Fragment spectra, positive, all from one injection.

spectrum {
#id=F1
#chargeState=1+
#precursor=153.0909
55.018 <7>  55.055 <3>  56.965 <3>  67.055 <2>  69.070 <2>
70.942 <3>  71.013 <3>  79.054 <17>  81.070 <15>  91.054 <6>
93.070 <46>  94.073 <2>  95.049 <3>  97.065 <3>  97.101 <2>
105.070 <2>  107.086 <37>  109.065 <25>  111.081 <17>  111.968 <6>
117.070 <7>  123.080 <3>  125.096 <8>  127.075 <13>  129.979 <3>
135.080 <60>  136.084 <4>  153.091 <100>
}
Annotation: Composition C9H13O2+; not identified further. Elutes at 188 s.
Peak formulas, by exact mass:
  m/z 153.091 C9H13O2+ (precursor)
  m/z 135.080 C9H11O+ loss of H2O
  m/z 127.075 C7H11O2+ loss of C2H2
  m/z 125.096 C8H13O+ loss of CO
  m/z 123.080 C8H11O+ loss of CH2O
  m/z 117.070 C9H9+ loss of 2 H2O
  m/z 111.081 C7H11O+ loss of C2H2O
  m/z 109.065 C7H9O+ loss of C2H4O
  m/z 107.086 C8H11+ loss of CH2O2
  m/z 97.065 C6H9O+ loss of C3H4O
  m/z 95.049 C6H7O+ loss of C3H6O
  m/z 93.070 C7H9+ loss of C2H4O2
  m/z 91.054 C7H7+ loss of C2H6O2
  m/z 81.070 C6H9+ loss of C3H4O2
  m/z 79.054 C6H7+ loss of C3H6O2
  m/z 71.013 C3H3O2+ loss of C6H10
  m/z 67.055 C5H7+ loss of C4H6O2
  m/z 55.055 C4H7+ loss of C5H6O2
  m/z 55.018 C3H3O+ loss of C6H10O

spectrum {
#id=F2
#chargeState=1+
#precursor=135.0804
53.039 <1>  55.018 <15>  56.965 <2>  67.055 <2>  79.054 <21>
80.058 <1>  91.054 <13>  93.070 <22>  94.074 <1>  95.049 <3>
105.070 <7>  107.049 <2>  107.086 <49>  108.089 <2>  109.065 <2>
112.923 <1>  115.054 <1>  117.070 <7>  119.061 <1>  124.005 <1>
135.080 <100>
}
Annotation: Composition C9H11O+; not identified further. Elutes at 188 s.
Peak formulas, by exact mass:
  m/z 135.080 C9H11O+ (precursor)
  m/z 117.070 C9H9+ loss of H2O
  m/z 109.065 C7H9O+ loss of C2H2
  m/z 107.086 C8H11+ loss of CO
  m/z 105.070 C8H9+ loss of CH2O
  m/z 95.049 C6H7O+ loss of C3H4
  m/z 93.070 C7H9+ loss of C2H2O
  m/z 91.054 C7H7+ loss of C2H4O
  m/z 79.054 C6H7+ loss of C3H4O
  m/z 55.018 C3H3O+ loss of C6H8

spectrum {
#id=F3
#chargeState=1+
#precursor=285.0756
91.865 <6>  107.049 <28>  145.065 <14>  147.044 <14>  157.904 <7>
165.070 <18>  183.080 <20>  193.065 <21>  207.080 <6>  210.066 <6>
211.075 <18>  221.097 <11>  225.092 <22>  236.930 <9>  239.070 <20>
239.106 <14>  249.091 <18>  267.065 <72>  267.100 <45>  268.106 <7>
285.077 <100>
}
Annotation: Composition C16H13O5+; not identified further. Elutes at 190 s.
Peak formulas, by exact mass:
  m/z 285.077 C16H13O5+ (precursor)
  m/z 267.065 C16H11O4+ loss of H2O
  m/z 239.070 C15H11O3+ loss of CH2O2
  m/z 211.075 C14H11O2+ loss of C2H2O3
  m/z 207.080 C15H11O+ loss of CH2O4
  m/z 193.065 C14H9O+ loss of C2H4O4
  m/z 183.080 C13H11O+ loss of C3H2O4
  m/z 165.070 C13H9+ loss of C3H4O5
  m/z 147.044 C9H7O2+ loss of C7H6O3
  m/z 145.065 C10H9O+ loss of C6H4O4
  m/z 107.049 C7H7O+ loss of C9H6O4
Candidates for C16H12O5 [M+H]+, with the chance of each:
  brazilein, O=C1C=C2CC3(O)COc4cc(O)ccc4C3=C2C=C1O (15%)
  not listed (85%)

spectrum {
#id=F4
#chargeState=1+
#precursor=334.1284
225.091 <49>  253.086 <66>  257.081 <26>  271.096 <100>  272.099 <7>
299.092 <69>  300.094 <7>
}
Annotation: Composition C17H20NO6+; not identified further. Elutes at 191 s.
Peak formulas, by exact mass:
  m/z 299.092 C17H15O5+ loss of H2O + NH3
  m/z 271.096 C16H15O4+ loss of CH5NO2
  m/z 257.081 C15H13O4+ loss of C2H7NO2
  m/z 253.086 C16H13O3+ loss of CH7NO3
  m/z 225.091 C15H13O2+ loss of C2H7NO4

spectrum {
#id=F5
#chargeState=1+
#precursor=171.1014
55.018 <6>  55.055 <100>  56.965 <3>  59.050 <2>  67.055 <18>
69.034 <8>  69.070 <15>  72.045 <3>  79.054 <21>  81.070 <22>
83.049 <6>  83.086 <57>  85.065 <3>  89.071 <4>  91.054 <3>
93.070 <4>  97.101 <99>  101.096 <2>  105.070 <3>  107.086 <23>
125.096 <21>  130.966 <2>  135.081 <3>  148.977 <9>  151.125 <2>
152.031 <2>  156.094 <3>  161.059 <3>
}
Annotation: Composition C9H15O3+; not identified further. Class: Lactones. Elutes at 192 s.
Peak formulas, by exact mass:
  m/z 125.096 C8H13O+ loss of CH2O2
  m/z 107.086 C8H11+ loss of CH2O2 + H2O
  m/z 97.101 C7H13+ loss of C2H2O3
  m/z 93.070 C7H9+ loss of C2H6O3
  m/z 83.086 C6H11+ loss of C3H4O3
  m/z 83.049 C5H7O+ loss of C4H8O2
  m/z 81.070 C6H9+ loss of C3H6O3
  m/z 79.054 C6H7+ loss of C3H8O3
  m/z 69.070 C5H9+ loss of C4H6O3
  m/z 69.034 C4H5O+ loss of C5H10O2
  m/z 67.055 C5H7+ loss of C4H8O3
  m/z 55.055 C4H7+ loss of C5H8O3
  m/z 55.018 C3H3O+ loss of C6H12O2

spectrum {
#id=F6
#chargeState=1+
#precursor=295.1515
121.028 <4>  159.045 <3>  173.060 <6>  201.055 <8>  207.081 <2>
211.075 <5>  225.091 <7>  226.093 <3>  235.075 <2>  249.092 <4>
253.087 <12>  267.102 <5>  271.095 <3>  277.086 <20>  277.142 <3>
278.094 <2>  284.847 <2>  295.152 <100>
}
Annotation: Unassigned. Elutes at 192 s.

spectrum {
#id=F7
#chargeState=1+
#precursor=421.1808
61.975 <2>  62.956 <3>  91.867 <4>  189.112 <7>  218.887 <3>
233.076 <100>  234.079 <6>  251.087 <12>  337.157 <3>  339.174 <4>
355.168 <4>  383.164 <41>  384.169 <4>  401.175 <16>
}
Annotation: Not annotated. Elutes at 192 s.

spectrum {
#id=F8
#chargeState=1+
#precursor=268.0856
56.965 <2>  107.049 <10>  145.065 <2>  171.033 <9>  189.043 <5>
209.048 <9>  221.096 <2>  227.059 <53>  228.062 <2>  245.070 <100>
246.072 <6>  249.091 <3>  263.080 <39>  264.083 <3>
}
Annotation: Unassigned. Elutes at 193 s.

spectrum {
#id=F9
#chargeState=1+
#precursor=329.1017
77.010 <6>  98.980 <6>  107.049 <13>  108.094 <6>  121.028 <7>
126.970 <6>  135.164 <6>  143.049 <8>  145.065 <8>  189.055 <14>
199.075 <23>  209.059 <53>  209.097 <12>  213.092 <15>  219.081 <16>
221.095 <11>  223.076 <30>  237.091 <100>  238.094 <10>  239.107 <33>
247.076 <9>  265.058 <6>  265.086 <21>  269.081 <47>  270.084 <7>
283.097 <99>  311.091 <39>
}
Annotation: Likely formula C18H16O6 ([M+H]+, ion C18H17O6+). Elutes at 198 s.
Peak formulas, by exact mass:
  m/z 311.091 C18H15O5+ loss of H2O
  m/z 283.097 C17H15O4+ loss of CH2O2
  m/z 269.081 C16H13O4+ loss of C2H4O2
  m/z 265.086 C17H13O3+ loss of CH2O2 + H2O
  m/z 247.076 C17H11O2+ loss of CH6O4
  m/z 239.107 C16H15O2+ loss of C2H2O4
  m/z 237.091 C16H13O2+ loss of C2H4O4
  m/z 223.076 C15H11O2+ loss of C3H6O4
  m/z 221.095 C16H13O+ loss of C2H4O5
  m/z 219.081 C16H11O+ loss of C2H6O5
  m/z 213.092 C14H13O2+ loss of C4H4O4
  m/z 209.097 C15H13O+ loss of C3H4O5
  m/z 209.059 C14H9O2+ loss of C4H8O4
  m/z 199.075 C13H11O2+ loss of C5H6O4
  m/z 189.055 C11H9O3+ loss of C7H8O3
  m/z 145.065 C10H9O+ loss of C8H8O5
  m/z 143.049 C10H7O+ loss of C8H10O5
  m/z 121.028 C7H5O2+
  m/z 107.049 C7H7O+

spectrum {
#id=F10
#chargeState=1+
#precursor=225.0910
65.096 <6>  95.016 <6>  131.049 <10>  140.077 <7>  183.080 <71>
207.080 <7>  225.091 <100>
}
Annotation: Ion formula probably C15H13O2+. Elutes at 198 s.
Peak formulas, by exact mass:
  m/z 225.091 C15H13O2+ (precursor)
  m/z 207.080 C15H11O+ loss of H2O
  m/z 183.080 C13H11O+ loss of C2H2O
  m/z 131.049 C9H7O+ loss of C6H6O
Candidates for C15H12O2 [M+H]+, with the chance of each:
  1-(1-hydroxy-4-prop-2-ynylnaphthalen-2-yl)ethanone, C#CCc1cc(C(C)=O)c(O)c2ccccc12 (11%)
  10,12-dihydrobenzo[b][1]benzoxocin-11-one, O=C1Cc2ccccc2Oc2ccccc2C1 (4%)
  2-phenylchromen-2-ol, OC1(c2ccccc2)C=Cc2ccccc2O1 (4%)
  not listed (81%)

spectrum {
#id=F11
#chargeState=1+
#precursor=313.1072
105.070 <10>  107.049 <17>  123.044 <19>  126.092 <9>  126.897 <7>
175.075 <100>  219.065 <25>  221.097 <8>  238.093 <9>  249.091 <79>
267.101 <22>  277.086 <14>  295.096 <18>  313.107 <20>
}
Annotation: Composition C18H17O5+; not identified further. Elutes at 199 s.
Peak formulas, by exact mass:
  m/z 313.107 C18H17O5+ (precursor)
  m/z 295.096 C18H15O4+ loss of H2O
  m/z 277.086 C18H13O3+ loss of 2 H2O
  m/z 267.101 C17H15O3+ loss of CH2O2
  m/z 249.091 C17H13O2+ loss of CH2O2 + H2O
  m/z 219.065 C12H11O4+ loss of C6H6O
  m/z 175.075 C11H11O2+ loss of C7H6O3
  m/z 123.044 C7H7O2+ loss of C11H10O3
  m/z 107.049 C7H7O+
  m/z 105.070 C8H9+

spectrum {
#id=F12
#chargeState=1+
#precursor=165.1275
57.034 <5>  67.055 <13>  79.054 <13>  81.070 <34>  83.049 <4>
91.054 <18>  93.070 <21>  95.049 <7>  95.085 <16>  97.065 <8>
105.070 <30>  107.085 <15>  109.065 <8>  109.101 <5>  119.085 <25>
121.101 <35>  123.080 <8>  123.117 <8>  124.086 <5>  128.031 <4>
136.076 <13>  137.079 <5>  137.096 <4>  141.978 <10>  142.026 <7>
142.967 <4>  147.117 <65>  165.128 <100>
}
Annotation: Composition C11H17O+; not identified further. Class: Organooxygen compounds. Elutes at 200 s.
Peak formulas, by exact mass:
  m/z 165.128 C11H17O+ (precursor)
  m/z 147.117 C11H15+ loss of H2O
  m/z 137.096 C9H13O+ loss of C2H4
  m/z 123.117 C9H15+ loss of C2H2O
  m/z 123.080 C8H11O+ loss of C3H6
  m/z 121.101 C9H13+ loss of C2H4O
  m/z 119.085 C9H11+ loss of C2H6O
  m/z 109.101 C8H13+ loss of C3H4O
  m/z 109.065 C7H9O+ loss of C4H8
  m/z 107.085 C8H11+ loss of C3H6O
  m/z 105.070 C8H9+ loss of C3H8O
  m/z 97.065 C6H9O+ loss of C5H8
  m/z 95.085 C7H11+ loss of C4H6O
  m/z 95.049 C6H7O+ loss of C5H10
  m/z 93.070 C7H9+ loss of C4H8O
  m/z 91.054 C7H7+ loss of C4H10O
  m/z 83.049 C5H7O+ loss of C6H10
  m/z 81.070 C6H9+ loss of C5H8O
  m/z 79.054 C6H7+ loss of C5H10O
  m/z 67.055 C5H7+ loss of C6H10O
  m/z 57.034 C3H5O+ loss of C8H12

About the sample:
Organism listed for the study: Rhinoceros
MS platform: Q Exactive
Preparation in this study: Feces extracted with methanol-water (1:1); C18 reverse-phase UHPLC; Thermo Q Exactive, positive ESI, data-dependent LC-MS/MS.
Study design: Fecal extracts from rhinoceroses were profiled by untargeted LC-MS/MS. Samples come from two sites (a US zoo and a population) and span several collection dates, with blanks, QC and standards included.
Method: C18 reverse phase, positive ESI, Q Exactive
Study: SD Zoo - Rhino fecal samples 2019
Keywords: Rhino, fecal
